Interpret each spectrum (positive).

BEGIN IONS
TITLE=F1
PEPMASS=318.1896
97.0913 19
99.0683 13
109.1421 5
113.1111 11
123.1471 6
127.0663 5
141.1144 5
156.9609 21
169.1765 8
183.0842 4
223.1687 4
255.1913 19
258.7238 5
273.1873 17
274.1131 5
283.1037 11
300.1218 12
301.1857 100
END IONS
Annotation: Unassigned. Retention time: 1.5 min.

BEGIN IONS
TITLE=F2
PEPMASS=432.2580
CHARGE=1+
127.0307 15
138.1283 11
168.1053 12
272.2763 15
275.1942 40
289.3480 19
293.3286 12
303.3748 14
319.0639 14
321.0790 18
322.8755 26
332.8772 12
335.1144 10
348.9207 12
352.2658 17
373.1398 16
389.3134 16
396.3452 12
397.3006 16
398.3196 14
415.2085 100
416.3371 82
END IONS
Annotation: Unknown. Retention time: 1.8 min.

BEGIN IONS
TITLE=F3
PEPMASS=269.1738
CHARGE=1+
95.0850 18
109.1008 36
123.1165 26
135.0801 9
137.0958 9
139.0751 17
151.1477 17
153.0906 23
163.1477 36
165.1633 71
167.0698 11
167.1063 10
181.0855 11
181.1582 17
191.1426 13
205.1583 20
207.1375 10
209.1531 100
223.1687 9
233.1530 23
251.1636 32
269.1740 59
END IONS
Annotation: Composition C15H25O4+; not identified further. (p = 0.99). Retention time: 2.7 min.
Peak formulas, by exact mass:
269.1740 = C15H25O4+ (precursor)
251.1636 = C15H23O3+ (loss of H2O)
233.1530 = C15H21O2+ (loss of 2 H2O)
223.1687 = C14H23O2+ (loss of CH2O2)
209.1531 = C13H21O2+ (loss of C2H4O2)
207.1375 = C13H19O2+ (loss of C2H6O2)
205.1583 = C14H21O+ (loss of CH2O2 + H2O)
191.1426 = C13H19O+ (loss of C2H6O3)
181.1582 = C12H21O+ (loss of C3H4O3)
181.0855 = C10H13O3+ (loss of C5H12O)
167.1063 = C10H15O2+
167.0698 = C9H11O3+
165.1633 = C12H21+
163.1477 = C12H19+
153.0906 = C9H13O2+
151.1477 = C11H19+
139.0751 = C8H11O2+
137.0958 = C9H13O+
135.0801 = C9H11O+
123.1165 = C9H15+
109.1008 = C8H13+
95.0850 = C7H11+

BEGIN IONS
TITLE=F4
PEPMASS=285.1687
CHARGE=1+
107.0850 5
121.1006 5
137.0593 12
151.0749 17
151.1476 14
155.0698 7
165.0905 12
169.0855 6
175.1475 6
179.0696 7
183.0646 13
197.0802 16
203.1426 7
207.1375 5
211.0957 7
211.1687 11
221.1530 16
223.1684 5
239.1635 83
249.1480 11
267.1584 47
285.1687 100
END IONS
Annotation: C15H25O5+; most likely C15H24O5 as [M+H]+. No structure assigned. (p = 0.95). Retention time: 2.8 min.
Peak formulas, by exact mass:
285.1687 = C15H25O5+ (precursor)
267.1584 = C15H23O4+ (loss of H2O)
249.1480 = C15H21O3+ (loss of 2 H2O)
239.1635 = C14H23O3+ (loss of CH2O2)
223.1684 = C14H23O2+ (loss of CH2O3)
221.1530 = C14H21O2+ (loss of CH2O2 + H2O)
211.1687 = C13H23O2+ (loss of C2H2O3)
211.0957 = C11H15O4+ (loss of C4H10O)
207.1375 = C13H19O2+ (loss of C2H6O3)
203.1426 = C14H19O+ (loss of CH6O4)
197.0802 = C10H13O4+ (loss of C5H12O)
183.0646 = C9H11O4+
175.1475 = C13H19+
169.0855 = C9H13O3+
165.0905 = C10H13O2+
155.0698 = C8H11O3+
151.1476 = C11H19+
151.0749 = C9H11O2+
137.0593 = C8H9O2+
121.1006 = C9H13+
107.0850 = C8H11+

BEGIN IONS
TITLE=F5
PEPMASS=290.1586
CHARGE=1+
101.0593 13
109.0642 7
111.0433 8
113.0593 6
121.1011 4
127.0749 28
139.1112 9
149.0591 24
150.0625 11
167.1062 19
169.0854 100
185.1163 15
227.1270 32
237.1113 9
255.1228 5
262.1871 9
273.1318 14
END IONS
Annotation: Composition C13H24NO6+; not identified further. (p = 0.99). Retention time: 3.3 min.
Peak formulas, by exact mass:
273.1318 = C13H21O6+ (loss of NH3)
255.1228 = C13H19O5+ (loss of H2O + NH3)
237.1113 = C13H17O4+ (loss of 2 H2O + NH3)
227.1270 = C12H19O4+ (loss of CH5NO2)
185.1163 = C10H17O3+
169.0854 = C9H13O3+
167.1062 = C10H15O2+
149.0591 = C9H9O2+
139.1112 = C9H15O+
127.0749 = C7H11O2+
121.1011 = C9H13+
113.0593 = C6H9O2+
111.0433 = C6H7O2+
109.0642 = C7H9O+
101.0593 = C5H9O2+

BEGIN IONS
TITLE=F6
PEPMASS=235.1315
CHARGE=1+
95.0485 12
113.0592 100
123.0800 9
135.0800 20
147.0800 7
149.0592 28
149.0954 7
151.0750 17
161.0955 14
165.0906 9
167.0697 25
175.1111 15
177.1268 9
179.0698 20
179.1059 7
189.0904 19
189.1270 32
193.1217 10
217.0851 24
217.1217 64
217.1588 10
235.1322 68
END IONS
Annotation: Composition C14H19O3+; not identified further. (p = 1.00). Retention time: 3.7 min.
Peak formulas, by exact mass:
235.1322 = C14H19O3+ (precursor)
217.1217 = C14H17O2+ (loss of H2O)
193.1217 = C12H17O2+ (loss of C2H2O)
189.1270 = C13H17O+ (loss of CH2O2)
189.0904 = C12H13O2+ (loss of C2H6O)
179.1059 = C11H15O2+ (loss of C3H4O)
179.0698 = C10H11O3+ (loss of C4H8)
177.1268 = C12H17O+ (loss of C2H2O2)
175.1111 = C12H15O+ (loss of C2H4O2)
167.0697 = C9H11O3+ (loss of C5H8)
165.0906 = C10H13O2+ (loss of C4H6O)
161.0955 = C11H13O+ (loss of C3H6O2)
151.0750 = C9H11O2+ (loss of C5H8O)
149.0954 = C10H13O+ (loss of C4H6O2)
149.0592 = C9H9O2+ (loss of C5H10O)
147.0800 = C10H11O+ (loss of C4H8O2)
135.0800 = C9H11O+
123.0800 = C8H11O+
113.0592 = C6H9O2+
95.0485 = C6H7O+

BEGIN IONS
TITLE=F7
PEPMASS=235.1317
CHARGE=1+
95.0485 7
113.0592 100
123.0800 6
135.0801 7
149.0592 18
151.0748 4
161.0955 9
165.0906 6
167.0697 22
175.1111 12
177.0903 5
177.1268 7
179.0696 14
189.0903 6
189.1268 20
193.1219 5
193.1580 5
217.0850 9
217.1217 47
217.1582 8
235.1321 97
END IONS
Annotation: Composition C14H19O3+; not identified further. (p = 1.00). Retention time: 5.4 min.
Peak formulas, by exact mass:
235.1321 = C14H19O3+ (precursor)
217.1217 = C14H17O2+ (loss of H2O)
193.1219 = C12H17O2+ (loss of C2H2O)
189.1268 = C13H17O+ (loss of CH2O2)
189.0903 = C12H13O2+ (loss of C2H6O)
179.0696 = C10H11O3+ (loss of C4H8)
177.1268 = C12H17O+ (loss of C2H2O2)
177.0903 = C11H13O2+ (loss of C3H6O)
175.1111 = C12H15O+ (loss of C2H4O2)
167.0697 = C9H11O3+ (loss of C5H8)
165.0906 = C10H13O2+ (loss of C4H6O)
161.0955 = C11H13O+ (loss of C3H6O2)
151.0748 = C9H11O2+ (loss of C5H8O)
149.0592 = C9H9O2+ (loss of C5H10O)
135.0801 = C9H11O+
123.0800 = C8H11O+
113.0592 = C6H9O2+
95.0485 = C6H7O+

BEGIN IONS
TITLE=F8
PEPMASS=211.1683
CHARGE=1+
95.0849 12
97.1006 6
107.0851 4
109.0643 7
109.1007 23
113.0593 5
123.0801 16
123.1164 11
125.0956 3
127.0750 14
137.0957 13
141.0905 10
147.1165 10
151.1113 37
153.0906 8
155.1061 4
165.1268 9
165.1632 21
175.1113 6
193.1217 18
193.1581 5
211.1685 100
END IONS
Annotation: Composition C13H23O2+; not identified further. (p = 1.00). Retention time: 5.7 min.
Peak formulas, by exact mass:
211.1685 = C13H23O2+ (precursor)
193.1581 = C13H21O+ (loss of H2O)
165.1632 = C12H21+ (loss of CH2O2)
165.1268 = C11H17O+ (loss of C2H6O)
155.1061 = C9H15O2+ (loss of C4H8)
153.0906 = C9H13O2+ (loss of C4H10)
151.1113 = C10H15O+ (loss of C3H8O)
147.1165 = C11H15+ (loss of C2H8O2)
141.0905 = C8H13O2+ (loss of C5H10)
137.0957 = C9H13O+ (loss of C4H10O)
127.0750 = C7H11O2+ (loss of C6H12)
125.0956 = C8H13O+ (loss of C5H10O)
123.1164 = C9H15+ (loss of C4H8O2)
123.0801 = C8H11O+ (loss of C5H12O)
113.0593 = C6H9O2+ (loss of C7H14)
109.1007 = C8H13+
109.0643 = C7H9O+
107.0851 = C8H11+
97.1006 = C7H13+
95.0849 = C7H11+

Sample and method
Species: Homo sapiens
Instrument: LTQ Orbitrap Velos
Preparation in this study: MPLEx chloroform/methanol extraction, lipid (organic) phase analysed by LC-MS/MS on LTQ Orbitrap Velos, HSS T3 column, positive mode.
Run details: treatment: icMERS-CoV infection; method: lipidomics, positive mode, HSS T3 column, LTQ Orbitrap Velos; extract: MPLEx chloroform phase (lipids); time: 0 h; material: primary human microvascular endothelial cells
Dataset: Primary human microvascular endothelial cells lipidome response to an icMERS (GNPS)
Keywords: omics, lipidomics, MERS-CoV
